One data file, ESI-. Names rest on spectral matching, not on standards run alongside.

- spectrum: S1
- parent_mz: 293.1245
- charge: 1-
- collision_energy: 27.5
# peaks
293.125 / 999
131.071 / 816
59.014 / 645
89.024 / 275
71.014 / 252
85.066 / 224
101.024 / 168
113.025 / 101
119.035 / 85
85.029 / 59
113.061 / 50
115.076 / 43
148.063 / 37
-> Ion formula C12H21O8-; adduct and structure open. Estimated probability 1.00.
Peak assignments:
- 293.125 = C12H21O8- precursor
- 131.071 = C6H11O3-
- 119.035 = C4H7O4-
- 115.076 = C6H11O2-
- 113.061 = C6H9O2-
- 113.025 = C5H5O3-
- 101.024 = C4H5O3-
- 89.024 = C3H5O3-
- 85.066 = C5H9O-
- 85.029 = C4H5O2-
- 71.014 = C3H3O2-
- 59.014 = C2H3O2-

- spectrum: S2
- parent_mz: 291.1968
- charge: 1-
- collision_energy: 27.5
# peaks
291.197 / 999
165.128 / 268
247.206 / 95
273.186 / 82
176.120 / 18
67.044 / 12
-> Ion formula C18H27O3-; adduct and structure open. Likely class: Fatty Acyls. Estimated probability 1.00.
Peak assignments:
- 291.197 = C18H27O3- precursor
- 273.186 = C18H25O2-
- 247.206 = C17H27O-
- 165.128 = C11H17O-

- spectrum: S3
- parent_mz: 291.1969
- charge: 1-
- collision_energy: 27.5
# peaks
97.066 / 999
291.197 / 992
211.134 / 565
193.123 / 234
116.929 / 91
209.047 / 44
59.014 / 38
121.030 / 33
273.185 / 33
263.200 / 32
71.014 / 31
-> Ion formula C18H27O3-; adduct and structure open. Estimated probability 0.99.
Peak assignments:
- 291.197 = C18H27O3- precursor
- 211.134 = C12H19O3-
- 193.123 = C12H17O2-
- 97.066 = C6H9O-

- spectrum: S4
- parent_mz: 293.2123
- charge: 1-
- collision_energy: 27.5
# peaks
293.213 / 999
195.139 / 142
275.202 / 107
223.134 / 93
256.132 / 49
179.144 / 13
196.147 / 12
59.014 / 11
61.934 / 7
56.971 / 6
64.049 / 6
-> FA 18:3;O, C18H30O3, [M-H]- (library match). Compound class: fatty acid.
Peak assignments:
- 293.213 = C18H29O3- precursor
- 275.202 = C18H27O2-
- 223.134 = C13H19O3-
- 195.139 = C12H19O2-
- 179.144 = C12H19O-
- 59.014 = C2H3O2-

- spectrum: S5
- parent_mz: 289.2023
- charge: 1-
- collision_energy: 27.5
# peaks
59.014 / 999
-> C15H29O5-; most likely C15H30O5 as [M-H]-. No structure assigned. Estimated probability 0.91.
Peak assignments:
- 59.014 = C2H3O2-

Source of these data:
Source given for the study: Cycas revoluta
Instrument: Q Exactive
Project: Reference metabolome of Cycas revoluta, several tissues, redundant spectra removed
